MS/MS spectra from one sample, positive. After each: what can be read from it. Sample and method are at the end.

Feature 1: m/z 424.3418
big peaks (50-100%): 424.3409 [C25H46NO4+ precursor]	85.0284 [C4H5O2+] | mid-size peaks (15-50%): 60.0812 [C3H10N+] | small peaks (0-15%): 269.1744 [C15H25O4+]	207.1745 [C14H23O+]	157.0461	144.1003	97.1009 [C7H13+]	89.0585	86.0319	83.0854 [C6H11+]	69.0703 [C5H9+]	45.0338 [C2H5O+]
Annotation?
CAR 18:2, C25H45NO4, [M+H]+; acylcarnitine by its class-specific fragments.

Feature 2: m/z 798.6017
big peaks (50-100%): 798.5997 [C45H85NO8P+ precursor]	184.0723 [C5H15NO4P+] | small peaks (0-15%): 740.4429
What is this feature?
Precursor ion composition C45H85NO8P+; no structure assigned.

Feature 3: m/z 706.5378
big peaks (50-100%): 706.5367 [C38H77NO8P+ precursor]	184.0727 [C5H15NO4P+]
Which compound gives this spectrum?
Ion C38H77NO8P+, likely [M+H]+ of C38H76NO8P; structure open. Class: Glycerophospholipids.

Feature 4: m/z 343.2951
big peaks (50-100%): 240.2304 [C15H30NO+] | mid-size peaks (15-50%): 45.0339 [C2H5O+] | small peaks (0-15%): 241.2361	133.0851	106.0863 [C4H12NO2+]	89.0600	57.0696 [C4H9+]	45.0449
Identity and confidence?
The ion is C19H39N2O3+.

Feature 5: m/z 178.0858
big peaks (50-100%): 178.0859 [C10H12NO2+ precursor] | small peaks (0-15%): 150.0948	150.0523	134.1282	134.0954 [C9H12N+]	132.1105	132.0837	132.0440 [C8H6NO+]	131.0714	119.0479 [C8H7O+]	91.0515	86.0604 [C4H8NO+]	79.0547 [C6H7+]
What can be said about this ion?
Ion C10H12NO2+, likely [M+H]+ of C10H11NO2; structure open.

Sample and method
Organism or sample type: Homo sapiens
Mass spectrometer: 6545 Q-TOF LC/MS
Dataset: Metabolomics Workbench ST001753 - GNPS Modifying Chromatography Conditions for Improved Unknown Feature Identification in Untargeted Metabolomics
